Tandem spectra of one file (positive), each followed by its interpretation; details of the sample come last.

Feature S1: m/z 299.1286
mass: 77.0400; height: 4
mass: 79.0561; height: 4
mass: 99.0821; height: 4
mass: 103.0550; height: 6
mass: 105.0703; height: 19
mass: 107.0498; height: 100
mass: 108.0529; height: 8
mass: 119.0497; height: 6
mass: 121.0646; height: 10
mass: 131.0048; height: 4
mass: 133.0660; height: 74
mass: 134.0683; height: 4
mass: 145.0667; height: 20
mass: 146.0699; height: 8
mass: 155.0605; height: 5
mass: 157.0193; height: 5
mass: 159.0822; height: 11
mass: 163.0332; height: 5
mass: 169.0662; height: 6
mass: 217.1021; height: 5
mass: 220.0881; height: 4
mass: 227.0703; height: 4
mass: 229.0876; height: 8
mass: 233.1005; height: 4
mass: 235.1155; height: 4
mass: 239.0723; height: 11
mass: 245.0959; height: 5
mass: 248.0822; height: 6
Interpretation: Formula C18H18O4, ion [M+H]+. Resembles Enterolactone (O=C1OCC(Cc2cccc(O)c2)C1Cc1cccc(O)c1) but not peak for peak; possibly an isomer. Compound class: Furanoid lignans. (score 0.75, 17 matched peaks). Eluted at 4.5 min.

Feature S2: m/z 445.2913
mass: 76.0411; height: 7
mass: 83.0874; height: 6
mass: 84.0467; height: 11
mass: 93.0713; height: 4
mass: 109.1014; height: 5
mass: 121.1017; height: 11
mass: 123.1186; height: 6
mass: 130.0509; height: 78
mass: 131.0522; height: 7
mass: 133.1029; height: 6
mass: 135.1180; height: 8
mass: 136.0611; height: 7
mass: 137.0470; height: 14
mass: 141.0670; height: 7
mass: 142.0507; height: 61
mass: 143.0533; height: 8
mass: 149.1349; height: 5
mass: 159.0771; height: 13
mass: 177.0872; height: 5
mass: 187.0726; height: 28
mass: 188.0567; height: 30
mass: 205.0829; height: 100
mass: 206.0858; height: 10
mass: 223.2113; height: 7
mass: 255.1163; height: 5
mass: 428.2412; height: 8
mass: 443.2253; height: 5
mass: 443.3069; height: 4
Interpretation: Main product ions: 205.0829 C7H13N2O5+, 142.0507 C6H8NO3+, 130.0509 C5H8NO3+. Likely formula C22H40N2O7 ([M+H]+, ion C22H41N2O7+). Likely class: Carboxylic acids and derivatives. Eluted at 4.8 min.

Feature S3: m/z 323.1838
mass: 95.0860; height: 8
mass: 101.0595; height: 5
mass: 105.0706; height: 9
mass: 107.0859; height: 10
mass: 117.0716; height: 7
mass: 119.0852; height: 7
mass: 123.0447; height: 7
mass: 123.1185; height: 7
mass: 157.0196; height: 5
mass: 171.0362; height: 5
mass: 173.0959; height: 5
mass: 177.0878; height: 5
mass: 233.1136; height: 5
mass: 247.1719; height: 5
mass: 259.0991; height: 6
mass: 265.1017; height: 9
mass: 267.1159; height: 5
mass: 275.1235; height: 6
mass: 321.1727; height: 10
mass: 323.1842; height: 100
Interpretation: Likely formula C16H28O5 ([M+Na]+, ion C16H28NaO5+). This ion alone may not settle the call. Eluted at 4.8 min.

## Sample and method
Sample origin: Rhinoceros unicornis
MS platform: maXis
Study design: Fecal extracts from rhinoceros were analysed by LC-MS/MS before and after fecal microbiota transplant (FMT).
Run details: method: maXis C18 UHPLC positive; material: feces; extract: methanol
Title: SD Zoo - Rhino FMT - Maxis
Keywords: Rhino, fecal
MassIVE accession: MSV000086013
